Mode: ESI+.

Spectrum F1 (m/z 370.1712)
353.1232; 6
352.1415; 4
335.1498; 4
335.1133; 6
321.1188; 7 [C13H21O9+]
317.1025; 3
307.1181; 4
303.1075; 21 [C13H19O8+]
289.0938; 3
271.0800; 14
253.0705; 24 [C12H13O6+]
243.0845; 4
239.0548; 13 [C11H11O6+]
229.0701; 9
225.0748; 3
225.0397; 5
211.0597; 7
207.0286; 8
197.0442; 3
193.0493; 5 [C10H9O4+]
183.0652; 6 [C9H11O4+]
179.0339; 25 [C9H7O4+]
171.0652; 14 [C8H11O4+]
169.0495; 100 [C8H9O4+]
151.0390; 6 [C8H7O3+]
145.0495; 40 [C6H9O4+]
141.0546; 6 [C7H9O3+]
139.0389; 17 [C7H7O3+]
127.0389; 5 [C6H7O3+]
117.0545; 4
115.0391; 3
111.0441; 5 [C6H7O2+]
99.0442; 3
99.0077; 8 [C4H3O3+]
85.0285; 11 [C4H5O2+]
75.0443; 12 [C3H7O2+]
Result: Likely formula C14H24O10 ([M+NH4]+, ion C14H28NO10+). (p = 0.90). RT 3.7 min.

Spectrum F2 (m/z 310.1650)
310.1646; 67 [precursor]
300.7395; 2
293.1393; 4
293.1025; 1
292.1905; 1
292.1549; 3
292.1187; 3
278.1385; 72 [C15H20NO4+]
278.1049; 4
275.1278; 2
264.1241; 2
260.0926; 1
250.1427; 2
250.1063; 2
246.1125; 100 [C14H16NO3+]
232.0963; 2
230.1868; 1
218.1176; 43 [C13H16NO2+]
218.0824; 1
190.1224; 21 [C12H16NO+]
190.0864; 1
176.0705; 1
163.1328; 1
148.0752; 2
131.0704; 2
124.0758; 1
119.0857; 2
117.0546; 1
115.0754; 1
101.0598; 1
89.0597; 2
Result: The ion is C16H24NO5+. (p = 1.00). RT 5.1 min.

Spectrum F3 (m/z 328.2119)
328.2155; 24 [precursor]
311.1491; 4
311.1123; 4
310.2011; 100 [C17H28NO4+]
296.1128; 4
293.1383; 4
293.1022; 3
275.1276; 3
265.1069; 3
254.1384; 12 [C13H20NO4+]
250.1801; 61 [C15H24NO2+]
250.1082; 2
247.1322; 2
233.1538; 3
228.1231; 9 [C11H18NO4+]
223.1690; 2
218.1541; 3
200.0915; 3
194.1173; 10 [C11H16NO2+]
191.1429; 2
190.1588; 32 [C13H20N+]
173.1324; 3
167.1065; 4
166.0861; 6 [C9H12NO2+]
159.1169; 4
152.0704; 3
147.1167; 2
140.0705; 6 [C7H10NO2+]
135.0803; 4 [C9H11O+]
134.0963; 9 [C9H12N+]
108.0807; 3
107.0855; 5 [C8H11+]
102.0549; 2
93.0698; 3
88.0393; 30 [C3H6NO2+]
80.0496; 9 [C5H6N+]
Result: The ion is C17H30NO5+. (p = 1.00). RT 4.7 min.

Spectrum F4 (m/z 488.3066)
453.1807; 8
439.2521; 8
435.1688; 8
421.1484; 5
403.1408; 8
393.1586; 6
393.1151; 5
375.1439; 8
361.1279; 5
357.1321; 6
347.1502; 4
347.1122; 5
343.1165; 4
329.1390; 4
329.1017; 4
319.1186; 4
315.1228; 6
311.1283; 4
301.1068; 4
287.1280; 5
245.1170; 5 [C15H17O3+]
213.0905; 4 [C14H13O2+]
181.0859; 4 [C10H13O3+]
177.1123; 14 [C8H17O4+]
153.0550; 5 [C8H9O3+]
135.0804; 5 [C9H11O+]
133.0859; 46 [C6H13O3+]
131.0702; 4 [C6H11O3+]
117.0546; 17 [C5H9O3+]
113.0596; 17 [C6H9O2+]
109.0648; 6 [C7H9O+]
101.0597; 100 [C5H9O2+]
99.0440; 5 [C5H7O2+]
95.0492; 4 [C6H7O+]
89.0597; 68 [C4H9O2+]
87.0441; 14 [C4H7O2+]
Result: Likely formula C21H42O11 ([M+NH4]+, ion C21H46NO11+). (p = 0.91). RT 5.4 min.

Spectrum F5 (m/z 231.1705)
231.1705; 19 [precursor]
214.1437; 80 [C11H20NO3+]
213.1604; 2
213.1031; 1
203.0858; 3
185.1324; 1
181.0858; 1
181.0495; 1
171.1490; 11 [C9H19N2O+]
171.1189; 2
171.0651; 2
170.1051; 2
169.0978; 1
155.1065; 1
153.0910; 2
153.0548; 1
144.0655; 23 [C6H10NO3+]
139.0754; 1
135.0800; 2
125.0598; 2
116.0705; 3
111.0806; 1
111.0443; 2
109.0648; 2
107.0855; 1
101.0599; 1
97.0650; 1
95.0492; 1
93.0699; 2
88.1121; 100 [C5H14N+]
86.0964; 2
84.0445; 32 [C4H6NO+]
Result: Likely formula C11H22N2O3 ([M+H]+, ion C11H23N2O3+). Class: Carboxylic acids and derivatives. (p = 0.92). RT 3.8 min.

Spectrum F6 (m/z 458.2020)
441.1257; 10
423.1744; 28
423.1247; 18
405.1574; 23
405.1153; 10
395.1267; 12
391.1432; 15
387.1440; 13 [C21H23O7+]
377.1631; 20
377.1173; 18
373.1310; 12
363.1455; 17
363.1045; 15
359.1484; 16 [C20H23O6+]
349.1288; 11 [C18H21O7+]
345.1338; 20 [C19H21O6+]
345.0963; 10 [C18H17O7+]
331.1177; 12 [C18H19O6+]
327.1229; 13 [C19H19O5+]
317.1390; 12 [C18H21O5+]
317.1018; 10
313.1430; 10 [C19H21O4+]
313.1066; 10 [C18H17O5+]
303.1232; 10
299.1276; 16 [C18H19O4+]
289.1071; 13
285.1117; 10
271.0970; 10
243.1028; 10
159.1019; 10 [C8H15O3+]
133.0858; 27 [C6H13O3+]
117.0547; 10 [C5H9O3+]
115.0754; 100 [C6H11O2+]
99.0439; 14 [C5H7O2+]
89.0597; 41 [C4H9O2+]
87.0441; 14 [C4H7O2+]
Result: Likely formula C21H28O10 ([M+NH4]+, ion C21H32NO10+). (p = 0.93). RT 4.8 min.

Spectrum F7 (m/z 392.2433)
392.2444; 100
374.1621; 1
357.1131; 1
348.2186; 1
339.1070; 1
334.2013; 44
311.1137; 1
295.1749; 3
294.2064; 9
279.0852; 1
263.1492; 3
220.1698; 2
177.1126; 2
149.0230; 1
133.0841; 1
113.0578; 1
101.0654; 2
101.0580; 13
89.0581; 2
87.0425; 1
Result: Not annotated. RT 3.9 min.

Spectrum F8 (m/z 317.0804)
317.0765; 3 [precursor]
300.1180; 1
299.1350; 1
299.1013; 1
285.1221; 4
285.0540; 10 [C11H13N2O5S+]
271.1358; 1
268.1179; 1
257.0590; 44 [C10H13N2O4S+]
243.1023; 1
239.0910; 1
229.0646; 2
228.0325; 23 [C9H10NO4S+]
225.0328; 5 [C9H9N2O3S+]
221.0810; 1
215.1068; 1
200.0375; 100 [C8H10NO3S+]
197.0378; 4 [C8H9N2O2S+]
193.0859; 1
179.0702; 1
172.0426; 36 [C7H10NO2S+]
171.0993; 1
168.0110; 2
147.0805; 1
142.0497; 2
140.0164; 49 [C6H6NOS+]
116.0164; 2
112.0215; 11 [C5H6NS+]
109.0649; 2
93.0698; 1
83.0491; 1
Result: Likely formula C12H16N2O6S ([M+H]+, ion C12H17N2O6S+). Class: Carboxylic acids and derivatives. (p = 0.98). RT 4.4 min.
Possible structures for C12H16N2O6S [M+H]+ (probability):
COC(=O)CNC(=O)C1CSC2(C(=O)OC)CCC(=O)N12 (in silico), p=11%
other, p=89%

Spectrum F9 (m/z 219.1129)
219.1142; 19 [precursor]
202.0855; 1 [C12H12NO2+]
201.1388; 3
201.1023; 19 [C12H13N2O+]
201.0665; 2
187.1237; 3
177.1022; 40 [C10H13N2O+]
173.0958; 1
160.0757; 100 [C10H10NO+]
159.0917; 71 [C10H11N2+]
145.1010; 1
132.0808; 5 [C9H10N+]
132.0446; 2 [C8H6NO+]
130.0650; 2
118.0653; 1
104.0707; 1
Result: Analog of C5:0 Serotonin (CCCCC(=O)NCCc1c[nH]c2ccc(O)cc12); mass difference -42.0470, -C3H6. (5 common, 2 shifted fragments) So [M+H]+ of C12H14N2O2. The link is tentative. RT 4.0 min.

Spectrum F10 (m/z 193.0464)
193.0431; 3
176.0198; 19 [C6H10NOS2+]
147.0805; 1
122.0092; 70 [C3H8NS2+]
120.0525; 14
119.0856; 1
119.0491; 8
105.0698; 1
91.0543; 1
88.0216; 100 [C3H6NS+]
Result: The ion is C6H13N2OS2+. Class: Carboxylic acids and derivatives. (p = 1.00). RT 3.9 min.

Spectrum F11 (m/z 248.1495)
234.0396; 55
230.1544; 29
230.1175; 89
216.1229; 51 [C10H18NO4+]
213.0758; 19
206.0813; 18
202.1228; 33
198.1120; 31 [C10H16NO3+]
192.1014; 21
188.1434; 26
188.1062; 25
184.0973; 20 [C9H14NO3+]
174.1125; 65 [C8H16NO3+]
174.0912; 23
170.1175; 30 [C9H16NO2+]
166.0858; 23 [C9H12NO2+]
157.0861; 100 [C8H13O3+]
156.1022; 25 [C8H14NO2+]
154.0869; 26 [C8H12NO2+]
142.0863; 52 [C7H12NO2+]
139.0752; 42 [C8H11O2+]
138.0914; 37 [C8H12NO+]
136.0617; 30
129.0906; 25 [C7H13O2+]
128.1070; 32 [C7H14NO+]
126.0914; 24 [C7H12NO+]
125.0597; 32 [C7H9O2+]
124.0755; 21 [C7H10NO+]
114.0914; 28 [C6H12NO+]
113.0596; 41 [C6H9O2+]
112.0756; 99 [C6H10NO+]
110.0968; 20 [C7H12N+]
100.0758; 56 [C5H10NO+]
97.0649; 66 [C6H9O+]
96.0808; 80 [C6H10N+]
89.0596; 38 [C4H9O2+]
Result: Likely formula C11H21NO5 ([M+H]+, ion C11H22NO5+). (p = 0.92). RT 3.7 min.

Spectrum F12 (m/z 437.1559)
420.1674; 1
419.1442; 100 [C20H23N2O8+]
405.1234; 5
401.1336; 49 [C20H21N2O7+]
387.1153; 10
377.1318; 1
373.1273; 2
369.1044; 4
359.1234; 61 [C18H19N2O6+]
345.1051; 5
341.1125; 36 [C18H17N2O5+]
327.0954; 5
315.0963; 3
313.1163; 8
309.0862; 3
299.1011; 2
295.1322; 1
285.1140; 1
281.0906; 2
271.0985; 1
269.1169; 1
267.1379; 2
267.1020; 1
257.1171; 1
253.1219; 1
225.1268; 1
213.0911; 1
197.0963; 2
175.0759; 1
173.0964; 1
161.0959; 1
159.0808; 1
123.0441; 1
95.0495; 1
93.0701; 1
83.0495; 1
Result: Level 4: C20H24N2O9 | [M+H]+. RT 5.0 min.

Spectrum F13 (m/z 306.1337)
306.1338; 100 [precursor]
288.1965; 2
288.1601; 2
288.1237; 4 [C16H18NO4+]
288.0885; 1
274.1427; 2
274.1072; 22 [C15H16NO4+]
271.1158; 2
271.0812; 1
260.2007; 4
260.1294; 1
256.0950; 2
253.1061; 2 [C13H17O5+]
246.1122; 13 [C14H16NO3+]
239.0912; 1 [C12H15O5+]
230.1177; 2 [C14H16NO2+]
228.1017; 2 [C14H14NO2+]
211.0961; 1 [C11H15O4+]
206.0812; 8 [C11H12NO3+]
193.0859; 1 [C11H13O3+]
181.0495; 5 [C9H9O4+]
179.0698; 1 [C10H11O3+]
171.1023; 1 [C9H15O3+]
162.1108; 1
153.0544; 3 [C8H9O3+]
152.0704; 1 [C8H10NO2+]
139.0751; 1 [C8H11O2+]
139.0390; 1 [C7H7O3+]
134.0602; 2 [C8H8NO+]
129.0910; 5 [C7H13O2+]
124.0757; 1 [C7H10NO+]
123.0803; 1 [C8H11O+]
112.0756; 1 [C6H10NO+]
111.0803; 2 [C7H11O+]
110.0964; 1 [C7H12N+]
95.0491; 1 [C6H7O+]
Result: The ion is C16H20NO5+. (p = 1.00). RT 4.0 min.

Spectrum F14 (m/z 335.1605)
335.1603; 67 [precursor]
318.1347; 2
317.1889; 3
317.1472; 7
317.1104; 3
303.1339; 100 [C16H19N2O4+]
299.1307; 1
290.1025; 4
289.1491; 2
289.1114; 2
286.1065; 1
285.1220; 2
275.1378; 4
275.1016; 3
271.1346; 2
271.1065; 5
258.1109; 1
258.0760; 2
257.1194; 1
243.1118; 4
230.1050; 7
230.0814; 2
229.1217; 2
229.0979; 17 [C13H13N2O2+]
216.0658; 5 [C12H10NO3+]
202.1091; 2
201.1026; 1
197.0961; 1
173.0958; 2
159.0802; 1
157.1014; 2
145.1007; 1
131.0853; 1
109.0647; 2
91.0541; 1
83.0492; 1
Result: The ion is C17H23N2O5+. (p = 0.90). RT 3.9 min.

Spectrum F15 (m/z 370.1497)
370.1501; 70 [precursor]
353.1651; 34
353.1212; 75
352.1804; 20
352.1395; 52 [C17H22NO7+]
338.1198; 30
335.1497; 66
335.1125; 100 [C17H19O7+]
334.1308; 23
320.1146; 25
317.1385; 49
317.1021; 39 [C17H17O6+]
307.1181; 42 [C16H19O6+]
306.1357; 23
292.1196; 31
289.1438; 45
289.1067; 43 [C16H17O5+]
275.1250; 22
275.0919; 23 [C15H15O5+]
271.1323; 26
271.1003; 22
261.1129; 21 [C15H17O4+]
247.0953; 20
245.1176; 20 [C15H17O3+]
243.1383; 20 [C16H19O2+]
215.1071; 19 [C14H15O2+]
201.0914; 21 [C13H13O2+]
195.0648; 41 [C10H11O4+]
185.1292; 26
163.1331; 35 [C8H19O3+]
139.0388; 24 [C7H7O3+]
127.0753; 26 [C7H11O2+]
111.0442; 26 [C6H7O2+]
101.0597; 30 [C5H9O2+]
99.0440; 22 [C5H7O2+]
87.0441; 45 [C4H7O2+]
Result: The ion is C17H24NO8+. (p = 0.99). RT 4.0 min.

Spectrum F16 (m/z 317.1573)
317.1568; 100 [precursor]
299.1358; 1
285.1226; 2
229.0879; 3
221.0802; 2
200.0367; 2
193.0860; 2 [C11H13O3+]
181.0862; 2 [C10H13O3+]
177.0915; 2 [C11H13O2+]
175.0753; 1 [C11H11O2+]
173.1324; 4 [C13H17+]
165.0911; 1 [C10H13O2+]
163.0757; 3 [C10H11O2+]
151.0752; 1 [C9H11O2+]
145.1012; 1 [C11H13+]
139.0750; 2 [C8H11O2+]
135.0803; 3 [C9H11O+]
131.0854; 2 [C10H11+]
123.1167; 4 [C9H15+]
121.1013; 3 [C9H13+]
121.0648; 4 [C8H9O+]
119.0857; 2 [C9H11+]
111.0805; 1 [C7H11O+]
111.0442; 2 [C6H7O2+]
109.1013; 2 [C8H13+]
109.0646; 2 [C7H9O+]
107.0855; 5 [C8H11+]
105.0699; 2 [C8H9+]
100.1123; 1
95.0856; 6 [C7H11+]
95.0491; 2 [C6H7O+]
93.0699; 6 [C7H9+]
91.0542; 1 [C7H7+]
83.0857; 2 [C6H11+]
81.0700; 7 [C6H9+]
79.0543; 2 [C6H7+]
Result: Likely formula C13H26O7 ([M+Na]+, ion C13H26NaO7+). This ion alone may not settle the call. (p = 0.90). RT 4.5 min.

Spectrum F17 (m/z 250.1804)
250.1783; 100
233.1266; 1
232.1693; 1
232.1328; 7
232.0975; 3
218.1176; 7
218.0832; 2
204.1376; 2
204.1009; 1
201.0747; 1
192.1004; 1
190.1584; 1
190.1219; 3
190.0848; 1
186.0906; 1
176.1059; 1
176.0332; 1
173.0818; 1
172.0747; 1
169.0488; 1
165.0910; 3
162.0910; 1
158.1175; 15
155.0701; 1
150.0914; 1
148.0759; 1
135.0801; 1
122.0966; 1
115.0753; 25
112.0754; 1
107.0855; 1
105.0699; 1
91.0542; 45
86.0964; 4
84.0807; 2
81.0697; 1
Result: No annotation. RT 4.1 min.

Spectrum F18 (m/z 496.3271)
496.3274; 93 [precursor]
479.1461; 3
478.3170; 37 [C27H44NO6+]
461.1857; 4
460.3056; 100 [C27H42NO5+]
446.2907; 3
443.1704; 4
442.2933; 12 [C24H42O7+•]
428.2789; 10 [C26H38NO4+]
424.2881; 2
415.1365; 3
387.1425; 2
365.1391; 3
265.1223; 3
210.1853; 5 [C13H24NO+]
194.1534; 9 [C12H20NO+]
167.0714; 2
166.1590; 5 [C11H20N+]
163.0751; 6 [C10H11O2+]
153.0545; 3
143.0856; 2
136.1122; 4 [C9H14N+]
135.0804; 3
131.0855; 3
125.0596; 5 [C7H9O2+]
123.0804; 3
122.0963; 20 [C8H12N+]
119.0857; 3
111.0439; 6 [C6H7O2+]
109.0646; 3
107.0852; 3
96.0807; 7 [C6H10N+]
95.0494; 3
93.0697; 3
83.0494; 4
81.0701; 3
Result: Likely formula C27H45NO7 ([M+H]+, ion C27H46NO7+). (p = 0.84). RT 5.1 min.

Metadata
Source given for the study: environmental samples
Instrument: Q Exactive
Preparation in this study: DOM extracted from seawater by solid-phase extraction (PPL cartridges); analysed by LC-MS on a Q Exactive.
Method: Q Exactive LC-MS
Extract: solid-phase extraction (PPL)
Material: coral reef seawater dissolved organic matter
Setting: coral reef
Study: DOM - Curacao Coral Reef
Accession: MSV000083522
